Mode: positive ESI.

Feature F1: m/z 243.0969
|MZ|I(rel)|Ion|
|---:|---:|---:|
|69.0343|19|C4H5O+|
|81.0342|20|C5H5O+|
|84.0451|8|C4H6NO+|
|85.0290|18|C4H5O2+|
|98.9847|95||
|99.0446|11|C5H7O2+|
|109.0288|37|C6H5O2+|
|117.0552|12|C5H9O3+|
|127.0127|10||
|127.0394|25|C6H7O3+|
|127.0504|100|C5H7N2O2+|
|128.0159|14||
|143.0810|15||
|154.0315|14||
|180.0475|15||
|198.0575|21||
|208.0417|14||
|225.0687|13||
Result: Ion formula C10H15N2O5+; adduct and structure open. (p = 0.97). Retention 39 s.
Possible structures for C10H14N2O5 [M+H]+ (probability): 0.38 Thymidine, Cc1cn(C2CC(O)C(CO)O2)c(=O)[nH]c1=O; 0.62 none of these

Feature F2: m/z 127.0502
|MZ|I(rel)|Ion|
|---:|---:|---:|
|53.0394|3||
|54.0347|2|C3H4N+ (loss of C2H3NO2)|
|55.0187|6||
|56.0503|3|C3H6N+ (loss of C2HNO2)|
|67.9357|2||
|71.0499|6||
|81.0341|5||
|81.0706|5||
|82.0295|4|C4H4NO+ (loss of CH3NO)|
|84.0450|11|C4H6NO+ (loss of HNCO)|
|84.9604|2||
|85.0290|1||
|98.9847|1||
|99.0445|2||
|109.0289|4||
|109.0401|10|C5H5N2O+ (loss of H2O)|
|110.0241|35|C5H4NO2+ (loss of NH3)|
|127.0506|100|precursor|
Result: Level 3: C5H6N2O2 | [M+H]+ | Thymine or isomer | Cc1cnc(O)nc1O. Belongs to Organoheterocyclic compounds > Diazines. Co-elutes with F1, which gives this ion as a fragment: possibly formed in the source. Retention 40 s.

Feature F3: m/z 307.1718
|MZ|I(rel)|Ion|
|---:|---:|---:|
|57.0707|30|C4H9+|
|58.9958|12|C2H3S+|
|59.0499|9|C3H7O+|
|81.0705|11|C6H9+|
|93.0704|12|C7H9+|
|115.0579|9|C6H11S+|
|125.0423|6|C7H9S+|
|143.0527|43|C7H11OS+|
|147.0806|10|C10H11O+|
|172.0884|6|C12H12O+•|
|173.0963|14|C12H13O+|
|177.1276|6|C12H17O+|
|187.1120|11|C13H15O+|
|189.1277|37|C13H17O+|
|201.1276|27|C14H17O+|
|203.1432|6|C14H19O+|
|251.1101|21|C14H19O2S+ (loss of C4H8)|
|307.1725|100|precursor|
Result: Precursor ion composition C18H27O2S+; no structure assigned. Retention 168 s.

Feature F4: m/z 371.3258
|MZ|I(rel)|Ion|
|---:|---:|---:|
|57.0707|8|C4H9+|
|71.0863|6|C5H11+|
|81.0706|5|C6H9+|
|85.0290|17||
|95.0861|6|C7H11+|
|268.2636|100|C17H34NO+|
Result: C21H43N2O3, [M]+: Myristamidopropyl betaine or an isomer (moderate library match). C(CCCCCC)CCCCCCC(=O)NCCC[N+](C)(C)CC(=O)O Branching and double-bond position are not determined by this spectrum. Retention 169 s.

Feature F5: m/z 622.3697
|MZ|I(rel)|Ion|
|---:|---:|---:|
|60.0816|7|C3H10N+|
|86.0970|31|C5H12N+|
|125.0001|22|C2H6O4P+|
|184.0736|100|C5H15NO4P+|
Result: Ion formula C30H57NO10P+; adduct and structure open. Likely class: Glycerophospholipids. (p = 0.97). Retention 179 s.

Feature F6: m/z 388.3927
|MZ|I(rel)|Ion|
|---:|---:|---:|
|58.0660|35|C3H8N+|
|91.0548|92|C7H7+|
|296.3313|24|C20H42N+ (loss of C7H8)|
|388.3940|100|precursor|
Result: [M]+ of C27H50N: N-Benzyldimethylstearyl ammonium, CCCCCCCCCCCCCCCCCC[N+](C)(C)Cc1ccccc1, or an isomer much like it. Likely class: Benzene and substituted derivatives. (p = 0.97). Retention 198 s.
Possible structures for C27H50N [M]+ (probability): 0.97 N-Benzyldimethylstearyl ammonium, CCCCCCCCCCCCCCCCCC[N+](C)(C)Cc1ccccc1; 0.03 none of these

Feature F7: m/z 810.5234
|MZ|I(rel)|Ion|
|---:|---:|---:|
|60.0816|5|C3H10N+|
|71.0737|7||
|86.0970|53|C5H12N+|
|125.0001|22||
|146.9820|12|C2H5NaO4P+|
|184.0737|100||
|627.4574|17|C39H64O4P+|
|751.4485|16||
|810.5154|8||
Result: Ion formula C42H78NNaO10P+; adduct and structure open. Likely class: Glycerophospholipids. Another ion of the same compound would help confirm this. (p = 0.97). Retention 203 s.

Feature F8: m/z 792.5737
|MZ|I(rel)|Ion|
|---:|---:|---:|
|60.0816|6|C3H10N+|
|86.0970|32|C5H12N+|
|125.0001|21|C2H6O4P+|
|184.0736|100|C5H15NO4P+|
Result: [M+H]+ of PC 34:1;O2, C42H82NO10P. (p = 0.91). Retention 212 s.

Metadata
Species: Mus musculus
MS platform: Q Exactive Plus
This injection: method: C8 reverse phase, positive polarity, ddMS2, Q Exactive Plus; health: influenza; latitude and longitude as deposited: 35.19 N, 97.44 W; material: lung tissue; extract: methanol-water then dichloromethane-methanol; treatment: influenza A virus infection
Project: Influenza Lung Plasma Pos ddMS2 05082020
